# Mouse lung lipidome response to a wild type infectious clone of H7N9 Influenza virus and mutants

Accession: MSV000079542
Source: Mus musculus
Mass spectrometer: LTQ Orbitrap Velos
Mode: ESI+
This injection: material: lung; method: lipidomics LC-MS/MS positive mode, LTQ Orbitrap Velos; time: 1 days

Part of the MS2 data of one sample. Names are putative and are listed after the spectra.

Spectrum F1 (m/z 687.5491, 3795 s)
strong (>30%): 687.5500 [precursor]
medium (5-30%): 383.3139 [C23H43O4+] 405.2954 [C23H42NaO4+] 409.3295 [C25H45O4+] 431.3112 [C25H44NaO4+] 577.5156 599.4975 [C37H68NaO4+ loss of C4H8O2]
weak (<5%): 95.0852 [C7H11+] 109.1008 [C8H13+] 265.2512 [C18H33O+]
Spectrum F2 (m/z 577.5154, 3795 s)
strong (>30%): 95.0852 [C7H11+] 109.1007 [C8H13+] 577.5155 [precursor]
medium (5-30%): 97.1008 [C7H13+] 111.1163 [C8H15+] 121.1006 [C9H13+] 123.1162 [C9H15+] 135.1161 [C10H15+] 239.2357 [C16H31O+] 265.2512 [C18H33O+]
Spectrum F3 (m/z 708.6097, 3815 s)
strong (>30%): 409.3292 [C25H45O4+] 603.5304 [C39H71O4+ loss of C4H11NO2]
medium (5-30%): 95.0851 [C7H11+] 109.1007 [C8H13+] 121.1006 [C9H13+] 135.1161 [C10H15+] 265.2509 [C18H33O+] 411.3444 [C25H47O4+] 435.3442 [C27H47O4+] 575.4999 [C37H67O4+ loss of C6H15NO2]
Spectrum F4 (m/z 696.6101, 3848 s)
strong (>30%): 397.3291 [C24H45O4+] 423.3449 [C26H47O4+] 577.5154 [C37H69O4+ loss of C5H13NO2]
medium (5-30%): 95.0852 [C7H11+] 97.1008 [C7H13+] 109.1008 [C8H13+] 135.1161 [C10H15+] 239.2352 [C16H31O+] 265.2511 [C18H33O+] 311.2928 [C20H39O2+]
Spectrum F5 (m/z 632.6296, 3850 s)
strong (>30%): 264.2675 [C18H34N+]
medium (5-30%): 252.2675 [C17H34N+] 282.2780 [C18H36NO+]
Spectrum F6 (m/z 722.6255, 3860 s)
strong (>30%): 423.3452 [C26H47O4+] 603.5314 [C39H71O4+ loss of C5H13NO2]
medium (5-30%): 95.0852 [C7H11+] 109.1008 [C8H13+] 121.1008 [C9H13+] 135.1162 [C10H15+] 184.0723 265.2512 [C18H33O+] 425.3602 [C26H49O4+] 449.3603 [C28H49O4+]
Spectrum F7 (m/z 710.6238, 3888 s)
strong (>30%): 411.3443 [C25H47O4+] 437.3603 [C27H49O4+] 439.3757 [C27H51O4+] 549.4841 [C35H65O4+ loss of C8H19NO2] 577.5151 [C37H69O4+ loss of C6H15NO2]
medium (5-30%): 95.0851 [C7H11+] 109.1007 [C8H13+] 127.1111 [C8H15O+] 265.2509 [C18H33O+] 465.3907 [C29H53O4+]
Spectrum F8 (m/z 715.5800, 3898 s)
strong (>30%): 411.3446 437.3604 577.5154 715.5798 [precursor]
medium (5-30%): 95.0852 [C7H11+] 99.0800 [C6H11O+] 109.1007 [C8H13+] 433.3270 [C25H46NaO4+] 459.3425 [C27H48NaO4+] 599.4971 [C37H68NaO4+ loss of C6H12O2]
Spectrum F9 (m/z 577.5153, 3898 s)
strong (>30%): 95.0853 [C7H11+] 109.1009 [C8H13+] 577.5166 [precursor]
medium (5-30%): 97.1010 [C7H13+] 111.1165 [C8H15+] 121.1008 [C9H13+] 123.1164 [C9H15+] 135.1163 [C10H15+] 239.2360 [C16H31O+] 265.2516 [C18H33O+]
Spectrum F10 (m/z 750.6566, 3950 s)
strong (>30%): 95.0852 [C7H11+] 141.1268 [C9H17O+] 451.3760 [C28H51O4+] 453.3917 [C28H53O4+] 477.3914 [C30H53O4+] 575.5003 [C37H67O4+ loss of C9H21NO2]
medium (5-30%): 109.1007 [C8H13+] 123.1162 [C9H15+] 184.0724 479.4066 [C30H55O4+]
Spectrum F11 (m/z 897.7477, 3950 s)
strong (>30%): 897.7466 [precursor]
medium (5-30%): 321.2386 [C18H34NaO3+] 615.4926 [C37H68NaO5+] 641.5079 [C39H70NaO5+]
weak (<5%): 295.2223 [C16H32NaO3+] 323.2542 [C18H36NaO3+] 575.5011 577.5148 599.4974 [C37H68NaO4+] 617.5076 [C37H70NaO5+]
Spectrum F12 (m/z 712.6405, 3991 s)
strong (>30%): 411.3447 [C25H47O4+] 439.3759 [C27H51O4+] 579.5311 [C37H71O4+ loss of C6H15NO2]
medium (5-30%): 95.0852 [C7H11+] 99.0801 [C6H11O+] 109.1007 [C8H13+] 123.1162 [C9H15+] 239.2358 [C16H31O+] 267.2671 [C18H35O+] 551.4996 [C35H67O4+ loss of C8H19NO2]
Spectrum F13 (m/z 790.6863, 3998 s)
strong (>30%): 95.0852 [C7H11+] 109.1008 [C8H13+] 121.1007 [C9H13+] 135.1162 [C10H15+] 184.0723 491.4068 [C31H55O4+] 493.4225 [C31H57O4+]
medium (5-30%): 97.1009 [C7H13+] 123.1163 [C9H15+] 519.4380 [C33H59O4+]
Spectrum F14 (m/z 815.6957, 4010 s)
strong (>30%): 184.0722 [C5H15NO4P+]
medium (5-30%): 185.0760 519.4376 599.4997
weak (<5%): 545.4535
Spectrum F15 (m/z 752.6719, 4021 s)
strong (>30%): 453.3917 [C28H53O4+] 479.4070 [C30H55O4+] 577.5156 [C37H69O4+ loss of C9H21NO2]
medium (5-30%): 95.0852 [C7H11+] 109.1007 [C8H13+] 123.1162 [C9H15+] 135.1162 [C10H15+] 141.1267 [C9H17O+] 239.2356 [C16H31O+] 265.2512 [C18H33O+]
Spectrum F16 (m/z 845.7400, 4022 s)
strong (>30%): 184.0722 [C5H15NO4P+]
medium (5-30%): 95.0852 [C7H11+] 109.1008 [C8H13+] 185.0755 495.4377 546.4572 547.4600 [C30H64N2O4P+] 548.4655 601.5075 617.4480
Spectrum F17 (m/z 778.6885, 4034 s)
strong (>30%): 95.0852 [C7H11+] 97.1008 [C7H13+] 109.1007 [C8H13+] 121.1006 [C9H13+] 123.1162 [C9H15+] 135.1161 [C10H15+] 479.4066 [C30H55O4+]
medium (5-30%): 93.0695 [C7H9+] 107.0851 [C8H11+] 141.1267 [C9H17O+]
Spectrum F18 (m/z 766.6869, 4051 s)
strong (>30%): 467.4070 [C29H55O4+] 493.4225 [C31H57O4+] 495.4380 [C31H59O4+] 521.4539 [C33H61O4+] 549.4846 [C35H65O4+]
medium (5-30%): 95.0852 [C7H11+] 109.1008 [C8H13+] 211.2046 [C14H27O+] 237.2200 [C16H29O+] 577.5153 [C37H69O4+ loss of C10H23NO2]
Spectrum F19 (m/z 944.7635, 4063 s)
strong (>30%): 93.0695 [C7H9+] 95.0851 [C7H11+] 107.0851 [C8H11+] 109.1008 [C8H13+] 121.1005 [C9H13+] 263.2351 [C18H31O+] 599.4996 [C39H67O4+] 647.4988 [C43H67O4+]
medium (5-30%): 91.0539 [C7H7+] 133.1005 [C10H13+]
Spectrum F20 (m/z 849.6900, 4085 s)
strong (>30%): 849.6893 [precursor]
medium (5-30%): 547.4688 569.4513 573.4845 595.4669 599.4999 621.4816 [C39H66NaO4+]
weak (<5%): 95.0852 [C7H11+] 263.2355 [C18H31O+] 567.4349 [C35H60NaO4+]

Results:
F1 (687.5491): C41H76NaO6+; most likely C41H76O6 as [M+Na]+. No structure assigned. Likely class: Glycerolipids.
F2 (577.5154): Composition C37H69O4+; not identified further.
F3 (708.6097): triacylglycerol; TG 40:2; C43H78O6; [M+NH4]+.
F4 (696.6101): triacylglycerol; TG 39:1; C42H78O6; [M+NH4]+.
F5 (632.6296): Level 3: Cer 18:1;O2/24:0 | C42H83NO3 | [M+H-H2O]+.
F6 (722.6255): C44H84NO6+; most likely C44H80O6 as [M+NH4]+. No structure assigned.
F7 (710.6238): triacylglycerol; TG 40:1; C43H80O6; [M+NH4]+.
F8 (715.5800): C43H80NaO6+; most likely C43H80O6 as [M+Na]+. No structure assigned. Likely class: Glycerolipids.
F9 (577.5153): Composition C37H69O4+; not identified further.
F10 (750.6566): Lipid: TG 43:2 (C46H84O6, [M+NH4]+).
F11 (897.7477): Best ion formula, uncertain: C55H102NaO7+.
F12 (712.6405): triacylglycerol; TG 40:0; C43H82O6; [M+NH4]+.
F13 (790.6863): triacylglycerol; TG 46:3; C49H88O6; [M+NH4]+. Only the total of carbons and double bonds is known.
F14 (815.6957): Fragments are those of a sphingomyelin. Mass fits SM 42:1;O2, C47H95N2O6P, as [M+H]+.
F15 (752.6719): [M+NH4]+ of TG 43:1, C46H86O6 (rule-based lipid annotation).
F16 (845.7400): Fragments are those of a sphingomyelin. Mass fits SM 44:0;O2, C49H101N2O6P, as [M+H]+. Only the total of carbons and double bonds is known.
F17 (778.6885): triacylglycerol; TG 45:2; C48H88O6; [M+NH4]+. Sum composition; the individual chains are not resolved.
F18 (766.6869): Lipid: TG 44:1 (C47H88O6, [M+NH4]+).
F19 (944.7635): triacylglycerol; TG 58:10; C61H98O6; [M+NH4]+.
F20 (849.6900): C53H94NaO6+; most likely C53H94O6 as [M+Na]+. No structure assigned.
